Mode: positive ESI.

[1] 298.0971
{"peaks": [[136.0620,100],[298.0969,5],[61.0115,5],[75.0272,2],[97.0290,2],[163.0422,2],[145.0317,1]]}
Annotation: 5'-methylthioadenosine, C11H15N5O3S, [M+H]+, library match (level 2). SMILES CSCC1OC(n2cnc3c(N)ncnc32)C(O)C1O. Energy setting: 27.5.
Peaks:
  298.0969 precursor
  163.0422 C6H11O3S+ (*C1OC(CSC)C(O)C1O)
  145.0317 C6H9O2S+ (C5H7N5O lost)
  136.0620 C5H6N5+ protonated adenine
  97.0290 C5H5O2+
  75.0272 C3H7S+
  61.0115 C2H5S+

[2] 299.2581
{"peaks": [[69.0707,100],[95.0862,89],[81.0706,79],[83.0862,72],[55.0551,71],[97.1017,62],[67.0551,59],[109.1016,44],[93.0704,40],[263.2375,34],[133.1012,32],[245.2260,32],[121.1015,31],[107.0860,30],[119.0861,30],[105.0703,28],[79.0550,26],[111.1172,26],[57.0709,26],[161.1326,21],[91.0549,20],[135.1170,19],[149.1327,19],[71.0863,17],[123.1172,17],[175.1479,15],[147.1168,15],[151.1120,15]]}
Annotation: Composition C18H35O3+; not identified further. Confidence 1.00. Energy setting: 27.5.
Peaks:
  263.2375 C18H31O+ (2 H2O lost)
  245.2260 C18H29+ (3 H2O lost)
  161.1326 C12H17+ (C6H18O3 lost)
  151.1120 C10H15O+ (C8H20O2 lost)
  149.1327 C11H17+ (C7H18O3 lost)
  147.1168 C11H15+ (C7H20O3 lost)
  135.1170 C10H15+ (C8H20O3 lost)
  133.1012 C10H13+ (C8H22O3 lost)
  123.1172 C9H15+ (C9H20O3 lost)
  121.1015 C9H13+ (C9H22O3 lost)
  119.0861 C9H11+ (C9H24O3 lost)
  111.1172 C8H15+ (C10H20O3 lost)
  109.1016 C8H13+ (C10H22O3 lost)
  107.0860 C8H11+ (C10H24O3 lost)
  105.0703 C8H9+ (C10H26O3 lost)
  97.1017 C7H13+
  95.0862 C7H11+
  93.0704 C7H9+
  91.0549 C7H7+
  83.0862 C6H11+
  81.0706 C6H9+
  79.0550 C6H7+
  71.0863 C5H11+
  69.0707 C5H9+
  67.0551 C5H7+
  57.0709 C4H9+
  55.0551 C4H7+

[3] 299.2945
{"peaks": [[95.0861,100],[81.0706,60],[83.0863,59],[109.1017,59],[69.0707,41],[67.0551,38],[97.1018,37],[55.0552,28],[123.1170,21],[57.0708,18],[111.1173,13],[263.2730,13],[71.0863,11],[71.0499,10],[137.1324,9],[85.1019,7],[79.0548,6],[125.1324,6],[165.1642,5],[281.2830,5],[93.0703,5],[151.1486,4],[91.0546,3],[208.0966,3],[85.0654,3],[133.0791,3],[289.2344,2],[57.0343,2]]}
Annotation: Likely formula C19H38O2 ([M+H]+, ion C19H39O2+). Confidence 0.86. Energy setting: 27.5.
Structure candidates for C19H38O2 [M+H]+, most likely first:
  nonadec-10-ene-1,2-diol, CCCCCCCCC=CCCCCCCCC(O)CO 0.07
  10-hydroxynonadecan-2-one, CCCCCCCCCC(O)CCCCCCCC(C)=O 0.05
  none of these 0.88
Peaks:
  263.2730 C19H35+ (2 H2O lost)
  151.1486 C11H19+ (C8H20O2 lost)
  137.1324 C10H17+ (C9H22O2 lost)
  125.1324 C9H17+ (C10H22O2 lost)
  123.1170 C9H15+ (C10H24O2 lost)
  111.1173 C8H15+ (C11H24O2 lost)
  109.1017 C8H13+ (C11H26O2 lost)
  97.1018 C7H13+
  95.0861 C7H11+
  93.0703 C7H9+
  85.1019 C6H13+
  83.0863 C6H11+
  81.0706 C6H9+
  79.0548 C6H7+
  71.0863 C5H11+
  71.0499 C4H7O+
  69.0707 C5H9+
  67.0551 C5H7+
  57.0708 C4H9+
  55.0552 C4H7+

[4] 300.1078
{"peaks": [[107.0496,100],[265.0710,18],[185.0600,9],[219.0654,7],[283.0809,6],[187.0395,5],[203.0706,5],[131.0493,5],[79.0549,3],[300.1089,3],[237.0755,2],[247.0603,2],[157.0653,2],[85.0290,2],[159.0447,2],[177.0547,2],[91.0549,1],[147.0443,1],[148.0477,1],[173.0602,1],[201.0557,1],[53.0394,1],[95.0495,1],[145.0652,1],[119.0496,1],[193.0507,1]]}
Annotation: Composition C13H18NO7+; not identified further. Confidence 0.96. Energy setting: 27.5.
Peaks:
  300.1089 precursor
  283.0809 C13H15O7+ (NH3 lost)
  265.0710 C13H13O6+ (H2O + NH3 lost)
  219.0654 C12H11O4+ (CH7NO3 lost)
  203.0706 C12H11O3+ (CH7NO4 lost)
  187.0395 C11H7O3+ (C2H11NO4 lost)
  185.0600 C12H9O2+ (CH9NO5 lost)
  131.0493 C9H7O+ (C4H11NO6 lost)
  107.0496 C7H7O+ (C6H11NO6 lost)

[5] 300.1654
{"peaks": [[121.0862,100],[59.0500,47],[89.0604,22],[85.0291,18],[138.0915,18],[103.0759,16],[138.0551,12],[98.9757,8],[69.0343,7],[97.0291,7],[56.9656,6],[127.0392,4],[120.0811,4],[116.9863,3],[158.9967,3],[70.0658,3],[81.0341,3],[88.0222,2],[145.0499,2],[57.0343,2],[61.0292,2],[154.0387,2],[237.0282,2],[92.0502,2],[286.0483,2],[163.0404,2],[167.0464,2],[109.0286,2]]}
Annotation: Likely formula C11H22O8 ([M+NH4]+, ion C11H26NO8+). Confidence 0.94. Energy setting: 27.5.
Structure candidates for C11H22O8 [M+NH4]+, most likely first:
  COCCOCCOC1OC(CO)C(O)C(O)C1O (in silico) 0.18
  none of these 0.82
Peaks:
  127.0392 C6H7O3+ (C5H19NO5 lost)
  121.0862 C5H13O3+ (C6H13NO5 lost)
  103.0759 C5H11O2+ (C6H15NO6 lost)
  97.0291 C5H5O2+
  89.0604 C4H9O2+
  85.0291 C4H5O2+
  69.0343 C4H5O+
  59.0500 C3H7O+

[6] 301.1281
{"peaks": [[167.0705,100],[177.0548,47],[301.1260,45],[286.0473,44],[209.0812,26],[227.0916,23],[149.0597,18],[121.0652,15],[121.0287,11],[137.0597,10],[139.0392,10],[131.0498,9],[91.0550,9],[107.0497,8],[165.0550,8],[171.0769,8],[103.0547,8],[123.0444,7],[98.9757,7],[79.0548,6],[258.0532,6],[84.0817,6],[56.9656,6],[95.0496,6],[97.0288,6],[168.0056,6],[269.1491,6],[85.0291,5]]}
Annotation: Likely formula C14H20O7 ([M+H]+, ion C14H21O7+). Confidence 0.92. Energy setting: 27.5.
Peaks:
  301.1260 precursor
  227.0916 C11H15O5+ (C3H6O2 lost)
  209.0812 C11H13O4+ (C3H8O3 lost)
  167.0705 C9H11O3+ (C5H10O4 lost)
  165.0550 C9H9O3+ (C5H12O4 lost)
  149.0597 C9H9O2+ (C5H12O5 lost)
  139.0392 C7H7O3+ (C7H14O4 lost)
  137.0597 C8H9O2+ (C6H12O5 lost)
  131.0498 C9H7O+ (C5H14O6 lost)
  123.0444 C7H7O2+ (C7H14O5 lost)
  121.0652 C8H9O+ (C6H12O6 lost)
  121.0287 C7H5O2+ (C7H16O5 lost)
  107.0497 C7H7O+ (C7H14O6 lost)
  103.0547 C8H7+ (C6H14O7 lost)
  97.0288 C5H5O2+
  95.0496 C6H7O+
  91.0550 C7H7+
  85.0291 C4H5O2+
  79.0548 C6H7+

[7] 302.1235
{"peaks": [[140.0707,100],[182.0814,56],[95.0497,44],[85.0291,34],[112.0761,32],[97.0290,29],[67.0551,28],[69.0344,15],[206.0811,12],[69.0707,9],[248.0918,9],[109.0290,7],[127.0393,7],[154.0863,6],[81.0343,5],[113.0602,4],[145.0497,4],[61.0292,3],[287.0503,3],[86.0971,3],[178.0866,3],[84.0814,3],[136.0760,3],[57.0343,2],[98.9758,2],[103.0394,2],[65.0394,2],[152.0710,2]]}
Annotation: Composition C13H20NO7+; not identified further. Confidence 1.00. Energy setting: 27.5.
Peaks:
  248.0918 C13H14NO4+ (3 H2O lost)
  206.0811 C11H12NO3+ (C2H8O4 lost)
  182.0814 C9H12NO3+ (C4H8O4 lost)
  154.0863 C8H12NO2+ (C5H8O5 lost)
  140.0707 C7H10NO2+ (C6H10O5 lost)
  127.0393 C6H7O3+ (C7H13NO4 lost)
  113.0602 C6H9O2+ (C7H11NO5 lost)
  112.0761 C6H10NO+ (C7H10O6 lost)
  109.0290 C6H5O2+ (C7H15NO5 lost)
  97.0290 C5H5O2+
  95.0497 C6H7O+
  85.0291 C4H5O2+
  81.0343 C5H5O+
  69.0707 C5H9+
  69.0344 C4H5O+
  67.0551 C5H7+

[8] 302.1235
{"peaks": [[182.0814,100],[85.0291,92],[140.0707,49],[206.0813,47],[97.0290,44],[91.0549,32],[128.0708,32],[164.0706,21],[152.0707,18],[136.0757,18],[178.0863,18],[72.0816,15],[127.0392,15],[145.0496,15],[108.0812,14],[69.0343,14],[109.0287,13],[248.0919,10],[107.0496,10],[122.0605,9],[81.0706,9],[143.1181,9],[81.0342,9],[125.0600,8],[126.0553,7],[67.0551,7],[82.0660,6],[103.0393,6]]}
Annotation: Composition C13H20NO7+; not identified further. Confidence 0.99. Energy setting: 27.5.
Peaks:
  248.0919 C13H14NO4+ (3 H2O lost)
  206.0813 C11H12NO3+ (C2H8O4 lost)
  182.0814 C9H12NO3+ (C4H8O4 lost)
  178.0863 C10H12NO2+ (C3H8O5 lost)
  164.0706 C9H10NO2+ (C4H10O5 lost)
  152.0707 C8H10NO2+ (C5H10O5 lost)
  145.0496 C6H9O4+ (C7H11NO3 lost)
  140.0707 C7H10NO2+ (C6H10O5 lost)
  136.0757 C8H10NO+ (C5H10O6 lost)
  128.0708 C6H10NO2+ (C7H10O5 lost)
  127.0392 C6H7O3+ (C7H13NO4 lost)
  126.0553 C6H8NO2+ (C7H12O5 lost)
  125.0600 C7H9O2+ (C6H11NO5 lost)
  122.0605 C7H8NO+ (C6H12O6 lost)
  109.0287 C6H5O2+ (C7H15NO5 lost)
  108.0812 C7H10N+ (C6H10O7 lost)
  107.0496 C7H7O+ (C6H13NO6 lost)
  103.0393 C4H7O3+ (C9H13NO4 lost)
  97.0290 C5H5O2+
  91.0549 C7H7+
  85.0291 C4H5O2+
  82.0660 C5H8N+
  81.0706 C6H9+
  81.0342 C5H5O+
  72.0816 C4H10N+
  69.0343 C4H5O+
  67.0551 C5H7+

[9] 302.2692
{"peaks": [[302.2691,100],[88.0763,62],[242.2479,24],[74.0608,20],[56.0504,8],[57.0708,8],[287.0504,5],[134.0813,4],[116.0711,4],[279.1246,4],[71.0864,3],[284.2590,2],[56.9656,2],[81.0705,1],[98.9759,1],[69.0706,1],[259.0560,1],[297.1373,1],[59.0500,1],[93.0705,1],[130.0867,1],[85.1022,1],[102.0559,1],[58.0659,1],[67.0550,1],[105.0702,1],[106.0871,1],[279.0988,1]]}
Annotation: Composition C17H36NO3+; not identified further. Confidence 1.00. Energy setting: 27.5.
Peaks:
  302.2691 precursor
  284.2590 C17H34NO2+ (H2O lost)
  242.2479 C15H32NO+ (C2H4O2 lost)
  134.0813 C5H12NO3+ (C12H24 lost)
  116.0711 C5H10NO2+ (C12H26O lost)
  88.0763 C4H10NO+
  74.0608 C3H8NO+
  71.0864 C5H11+
  57.0708 C4H9+
  56.0504 C3H6N+

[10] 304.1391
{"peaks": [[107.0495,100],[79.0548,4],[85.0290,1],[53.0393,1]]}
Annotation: Likely formula C13H18O7 ([M+NH4]+, ion C13H22NO7+). Likely class: Organooxygen compounds. Confidence 1.00. Energy setting: 27.5.
Structure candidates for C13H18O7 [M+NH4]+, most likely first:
  Salicin, OCc1ccccc1OC1OC(CO)C(O)C(O)C1O 0.25
  2-hydroxybenzyl beta-d-glucopyranoside, OCC1OC(OCc2ccccc2O)C(O)C(O)C1O 0.03
  OCc1ccccc1OC1C(CO)OC(O)C(O)C1O 0.03
  none of these 0.69
Peaks:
  107.0495 C7H7O+ (C6H15NO6 lost)

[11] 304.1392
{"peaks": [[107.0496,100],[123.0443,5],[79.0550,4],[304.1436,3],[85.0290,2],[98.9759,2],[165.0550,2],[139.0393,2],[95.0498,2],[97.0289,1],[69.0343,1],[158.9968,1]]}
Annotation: Composition C13H22NO7+; not identified further. Likely class: Organooxygen compounds. Confidence 1.00. Energy setting: 27.5.
Peaks:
  123.0443 C7H7O2+ (C6H15NO5 lost)
  107.0496 C7H7O+ (C6H15NO6 lost)

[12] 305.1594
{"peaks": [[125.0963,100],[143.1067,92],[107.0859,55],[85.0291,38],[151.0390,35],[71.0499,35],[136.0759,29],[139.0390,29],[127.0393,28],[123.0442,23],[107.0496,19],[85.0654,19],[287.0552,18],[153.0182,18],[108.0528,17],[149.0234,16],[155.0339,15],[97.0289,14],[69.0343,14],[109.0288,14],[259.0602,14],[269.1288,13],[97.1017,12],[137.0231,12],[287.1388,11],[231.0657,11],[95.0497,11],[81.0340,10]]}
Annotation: Composition C14H25O7+; not identified further. Confidence 1.00. Energy setting: 27.5.
Peaks:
  155.0339 C7H7O4+ (C7H18O3 lost)
  153.0182 C7H5O4+ (C7H20O3 lost)
  151.0390 C8H7O3+ (C6H18O4 lost)
  149.0234 C8H5O3+ (C6H20O4 lost)
  143.1067 C8H15O2+ (C6H10O5 lost)
  139.0390 C7H7O3+ (C7H18O4 lost)
  137.0231 C7H5O3+ (C7H20O4 lost)
  127.0393 C6H7O3+ (C8H18O4 lost)
  125.0963 C8H13O+ (C6H12O6 lost)
  123.0442 C7H7O2+ (C7H18O5 lost)
  109.0288 C6H5O2+ (C8H20O5 lost)
  107.0859 C8H11+ (C6H14O7 lost)
  107.0496 C7H7O+ (C7H18O6 lost)
  97.1017 C7H13+
  97.0289 C5H5O2+
  95.0497 C6H7O+
  85.0654 C5H9O+
  85.0291 C4H5O2+
  81.0340 C5H5O+
  71.0499 C4H7O+
  69.0343 C4H5O+

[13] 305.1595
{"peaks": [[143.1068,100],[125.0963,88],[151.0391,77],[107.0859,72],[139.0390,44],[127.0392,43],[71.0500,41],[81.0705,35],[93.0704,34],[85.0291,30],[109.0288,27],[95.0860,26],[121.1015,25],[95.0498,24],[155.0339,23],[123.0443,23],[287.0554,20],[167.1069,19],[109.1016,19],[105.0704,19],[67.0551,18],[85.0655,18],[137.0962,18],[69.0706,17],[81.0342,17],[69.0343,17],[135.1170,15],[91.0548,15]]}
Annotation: Composition C14H25O7+; not identified further. Confidence 1.00. Energy setting: 27.5.
Peaks:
  167.1069 C10H15O2+ (C4H10O5 lost)
  155.0339 C7H7O4+ (C7H18O3 lost)
  151.0391 C8H7O3+ (C6H18O4 lost)
  143.1068 C8H15O2+ (C6H10O5 lost)
  139.0390 C7H7O3+ (C7H18O4 lost)
  137.0962 C9H13O+ (C5H12O6 lost)
  135.1170 C10H15+ (C4H10O7 lost)
  127.0392 C6H7O3+ (C8H18O4 lost)
  125.0963 C8H13O+ (C6H12O6 lost)
  123.0443 C7H7O2+ (C7H18O5 lost)
  121.1015 C9H13+ (C5H12O7 lost)
  109.1016 C8H13+ (C6H12O7 lost)
  109.0288 C6H5O2+ (C8H20O5 lost)
  107.0859 C8H11+ (C6H14O7 lost)
  105.0704 C8H9+
  95.0860 C7H11+
  95.0498 C6H7O+
  93.0704 C7H9+
  91.0548 C7H7+
  85.0655 C5H9O+
  85.0291 C4H5O2+
  81.0705 C6H9+
  81.0342 C5H5O+
  71.0500 C4H7O+
  69.0706 C5H9+
  69.0343 C4H5O+
  67.0551 C5H7+

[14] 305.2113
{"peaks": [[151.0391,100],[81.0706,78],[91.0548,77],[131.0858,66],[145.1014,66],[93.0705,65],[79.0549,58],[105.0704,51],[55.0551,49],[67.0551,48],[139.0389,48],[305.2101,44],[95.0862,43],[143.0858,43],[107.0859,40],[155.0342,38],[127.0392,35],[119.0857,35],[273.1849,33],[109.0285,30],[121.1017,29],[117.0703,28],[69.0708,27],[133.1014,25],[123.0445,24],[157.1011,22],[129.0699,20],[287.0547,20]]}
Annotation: Composition C19H29O3+; not identified further. Confidence 1.00. Energy setting: 27.5.
Peaks:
  305.2101 precursor
  273.1849 C18H25O2+ (CH4O lost)
  157.1011 C12H13+ (C7H16O3 lost)
  151.0391 C8H7O3+ (C11H22 lost)
  145.1014 C11H13+ (C8H16O3 lost)
  143.0858 C11H11+ (C8H18O3 lost)
  139.0389 C7H7O3+ (C12H22 lost)
  133.1014 C10H13+ (C9H16O3 lost)
  131.0858 C10H11+ (C9H18O3 lost)
  129.0699 C10H9+ (C9H20O3 lost)
  127.0392 C6H7O3+ (C13H22 lost)
  123.0445 C7H7O2+ (C12H22O lost)
  121.1017 C9H13+ (C10H16O3 lost)
  119.0857 C9H11+ (C10H18O3 lost)
  117.0703 C9H9+ (C10H20O3 lost)
  109.0285 C6H5O2+ (C13H24O lost)
  107.0859 C8H11+ (C11H18O3 lost)
  105.0704 C8H9+
  95.0862 C7H11+
  93.0705 C7H9+
  91.0548 C7H7+
  81.0706 C6H9+
  79.0549 C6H7+
  69.0708 C5H9+
  67.0551 C5H7+
  55.0551 C4H7+

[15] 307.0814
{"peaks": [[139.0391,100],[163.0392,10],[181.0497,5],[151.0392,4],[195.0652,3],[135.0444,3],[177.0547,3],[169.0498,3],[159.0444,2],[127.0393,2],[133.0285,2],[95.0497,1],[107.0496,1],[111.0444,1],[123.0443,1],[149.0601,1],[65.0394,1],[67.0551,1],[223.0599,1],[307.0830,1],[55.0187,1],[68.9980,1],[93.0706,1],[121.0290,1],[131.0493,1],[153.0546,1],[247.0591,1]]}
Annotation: Level 2: Epigallocatechin | C15H14O7 | [M+H]+ | Oc1cc(O)c2c(c1)OC(c1cc(O)c(O)c(O)c1)C(O)C2. Energy setting: 27.5.
Peaks:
  307.0830 precursor
  223.0599 C11H11O5+ (C4H4O2 lost)
  195.0652 C10H11O4+ (C5H4O3 lost)
  181.0497 C9H9O4+ (*C1Oc2cc(O)cc(O)c2CC1O)
  177.0547 C10H9O3+ (C5H6O4 lost)
  169.0498 C8H9O4+ (C7H6O3 lost)
  163.0392 C9H7O3+ (C6H8O4 lost)
  159.0444 C10H7O2+ (C5H8O5 lost)
  153.0546 C8H9O3+ (C7H6O4 lost)
  151.0392 C8H7O3+ (C7H8O4 lost)
  149.0601 C9H9O2+ (C6H6O5 lost)
  139.0391 C7H7O3+ (C8H8O4 lost)
  135.0444 C8H7O2+ (C7H8O5 lost)
  133.0285 C8H5O2+ (C7H10O5 lost)
  127.0393 C6H7O3+ (*c1cc(O)c(O)c(O)c1)
  123.0443 C7H7O2+ (C8H8O5 lost)
  111.0444 C6H7O2+ (C9H8O5 lost)
  95.0497 C6H7O+

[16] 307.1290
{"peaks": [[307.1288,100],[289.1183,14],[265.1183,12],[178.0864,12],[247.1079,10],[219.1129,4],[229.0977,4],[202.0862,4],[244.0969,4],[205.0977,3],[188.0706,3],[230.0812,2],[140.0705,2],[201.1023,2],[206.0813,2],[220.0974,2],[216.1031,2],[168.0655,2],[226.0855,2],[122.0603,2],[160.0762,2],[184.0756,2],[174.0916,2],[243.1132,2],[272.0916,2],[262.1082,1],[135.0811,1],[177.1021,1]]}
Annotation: Composition C15H19N2O5+; not identified further. Confidence 0.98. Energy setting: 27.5.
Peaks:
  307.1288 precursor
  289.1183 C15H17N2O4+ (H2O lost)
  272.0916 C15H14NO4+ (H2O + NH3 lost)
  265.1183 C13H17N2O4+ (C2H2O lost)
  262.1082 C14H16NO4+ (CH3NO lost)
  247.1079 C13H15N2O3+ (C2H4O2 lost)
  244.0969 C14H14NO3+ (CH5NO2 lost)
  243.1132 C14H15N2O2+ (CH2O2 + H2O lost)
  230.0812 C13H12NO3+ (C2H7NO2 lost)
  229.0977 C13H13N2O2+ (C2H6O3 lost)
  220.0974 C12H14NO3+ (C3H5NO2 lost)
  219.1129 C12H15N2O2+ (C3H4O3 lost)
  216.1031 C13H14NO2+ (C2H5NO3 lost)
  206.0813 C11H12NO3+ (C4H7NO2 lost)
  205.0977 C11H13N2O2+ (C4H6O3 lost)
  202.0862 C12H12NO2+ (C3H7NO3 lost)
  201.1023 C12H13N2O+ (C3H6O4 lost)
  188.0706 C11H10NO2+ (C4H9NO3 lost)
  184.0756 C12H10NO+ (C3H9NO4 lost)
  178.0864 C10H12NO2+ (C5H7NO3 lost)
  177.1021 C10H13N2O+ (C5H6O4 lost)
  174.0916 C11H12NO+ (C4H7NO4 lost)
  168.0655 C8H10NO3+ (C7H9NO2 lost)
  160.0762 C10H10NO+ (C5H9NO4 lost)
  140.0705 C7H10NO2+ (C8H9NO3 lost)
  135.0811 C9H11O+ (C6H8N2O4 lost)
  122.0603 C7H8NO+ (C8H11NO4 lost)

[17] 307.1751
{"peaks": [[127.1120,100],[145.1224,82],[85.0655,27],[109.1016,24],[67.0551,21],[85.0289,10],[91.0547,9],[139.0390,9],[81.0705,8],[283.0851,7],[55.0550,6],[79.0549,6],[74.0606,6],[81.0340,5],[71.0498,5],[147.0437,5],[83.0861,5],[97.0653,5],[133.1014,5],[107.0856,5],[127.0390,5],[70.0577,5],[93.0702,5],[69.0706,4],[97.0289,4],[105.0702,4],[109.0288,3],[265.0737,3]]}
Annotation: Likely formula C14H26O7 ([M+H]+, ion C14H27O7+). Confidence 0.92. Energy setting: 27.5.
Peaks:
  147.0437 C9H7O2+ (C5H20O5 lost)
  145.1224 C8H17O2+ (C6H10O5 lost)
  139.0390 C7H7O3+ (C7H20O4 lost)
  133.1014 C10H13+ (C4H14O7 lost)
  127.1120 C8H15O+ (C6H12O6 lost)
  127.0390 C6H7O3+ (C8H20O4 lost)
  109.1016 C8H13+ (C6H14O7 lost)
  107.0856 C8H11+
  97.0653 C6H9O+
  93.0702 C7H9+
  91.0547 C7H7+
  85.0655 C5H9O+
  85.0289 C4H5O2+
  83.0861 C6H11+
  81.0705 C6H9+
  81.0340 C5H5O+
  79.0549 C6H7+
  71.0498 C4H7O+
  69.0706 C5H9+
  67.0551 C5H7+
  55.0550 C4H7+

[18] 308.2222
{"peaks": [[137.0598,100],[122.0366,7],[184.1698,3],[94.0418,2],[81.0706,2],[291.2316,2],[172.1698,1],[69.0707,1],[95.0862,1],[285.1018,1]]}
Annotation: C18H29NO3, seen as [M+H]+. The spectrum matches Dihydrocapsaicin, CC(C)CCCCCCC(=O)NCc1ccc(O)c(OC)c1 (MSI level 2). Could also be n-vanillyldecanamide (CCCCCCCCCC(=O)NCc1ccc(O)c(OC)c1). Energy setting: 27.5.
Peaks:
  184.1698 C11H22NO+ (C7H8O2 lost)
  172.1698 C10H22NO+ (C8H8O2 lost)
  137.0598 C8H9O2+ (C10H21NO lost)
  81.0706 C6H9+

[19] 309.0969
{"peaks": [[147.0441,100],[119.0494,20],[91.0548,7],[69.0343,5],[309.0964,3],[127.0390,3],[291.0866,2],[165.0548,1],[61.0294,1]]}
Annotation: Composition C15H17O7+; not identified further. Confidence 1.00. Energy setting: 27.5.
Peaks:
  309.0964 precursor
  147.0441 C9H7O2+ (C6H10O5 lost)
  119.0494 C8H7O+ (C7H10O6 lost)
  91.0548 C7H7+
  69.0343 C4H5O+

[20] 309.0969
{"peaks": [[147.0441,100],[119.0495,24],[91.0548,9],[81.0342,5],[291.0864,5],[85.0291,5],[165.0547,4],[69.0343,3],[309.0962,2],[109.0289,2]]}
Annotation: Composition C15H17O7+; not identified further. Confidence 1.00. Energy setting: 27.5.
Peaks:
  309.0962 precursor
  291.0864 C15H15O6+ (H2O lost)
  147.0441 C9H7O2+ (C6H10O5 lost)
  119.0495 C8H7O+ (C7H10O6 lost)
  91.0548 C7H7+
  85.0291 C4H5O2+
  81.0342 C5H5O+

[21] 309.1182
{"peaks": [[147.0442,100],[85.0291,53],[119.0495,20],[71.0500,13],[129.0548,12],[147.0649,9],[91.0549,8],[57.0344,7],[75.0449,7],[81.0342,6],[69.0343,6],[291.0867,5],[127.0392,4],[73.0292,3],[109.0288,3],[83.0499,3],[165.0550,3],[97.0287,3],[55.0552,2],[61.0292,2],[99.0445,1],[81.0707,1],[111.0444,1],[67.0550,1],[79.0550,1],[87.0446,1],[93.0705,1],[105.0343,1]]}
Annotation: Composition C12H21O9+; not identified further. Confidence 0.99. Energy setting: 27.5.
Peaks:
  147.0649 C6H11O4+ (C6H10O5 lost)
  147.0442 C9H7O2+ (C3H14O7 lost)
  129.0548 C6H9O3+ (C6H12O6 lost)
  119.0495 C8H7O+ (C4H14O8 lost)
  91.0549 C7H7+
  85.0291 C4H5O2+
  81.0342 C5H5O+
  75.0449 C3H7O2+
  71.0500 C4H7O+
  69.0343 C4H5O+
  57.0344 C3H5O+

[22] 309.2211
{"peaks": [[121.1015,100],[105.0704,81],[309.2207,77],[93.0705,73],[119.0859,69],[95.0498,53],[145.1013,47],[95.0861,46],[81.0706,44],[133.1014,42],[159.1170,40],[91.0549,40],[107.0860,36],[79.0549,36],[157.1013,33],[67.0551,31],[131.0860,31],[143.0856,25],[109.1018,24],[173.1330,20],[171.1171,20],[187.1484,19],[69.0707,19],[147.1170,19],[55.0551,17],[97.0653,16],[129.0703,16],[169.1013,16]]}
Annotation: Composition C22H29O+; not identified further. Confidence 0.97. Energy setting: 27.5.
Peaks:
  309.2207 precursor
  187.1484 C14H19+ (C8H10O lost)
  173.1330 C13H17+ (C9H12O lost)
  171.1171 C13H15+ (C9H14O lost)
  169.1013 C13H13+ (C9H16O lost)
  159.1170 C12H15+ (C10H14O lost)
  157.1013 C12H13+ (C10H16O lost)
  147.1170 C11H15+ (C11H14O lost)
  145.1013 C11H13+ (C11H16O lost)
  143.0856 C11H11+ (C11H18O lost)
  133.1014 C10H13+ (C12H16O lost)
  131.0860 C10H11+ (C12H18O lost)
  129.0703 C10H9+ (C12H20O lost)
  121.1015 C9H13+ (C13H16O lost)
  119.0859 C9H11+ (C13H18O lost)
  109.1018 C8H13+
  107.0860 C8H11+
  105.0704 C8H9+
  97.0653 C6H9O+
  95.0861 C7H11+
  95.0498 C6H7O+
  93.0705 C7H9+
  91.0549 C7H7+
  81.0706 C6H9+
  79.0549 C6H7+
  69.0707 C5H9+
  67.0551 C5H7+
  55.0551 C4H7+

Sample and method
Source given for the study: Salix chienii
MS platform: Q Exactive
Project: Reference metabolome of Salix chienii, several tissues, redundant spectra removed
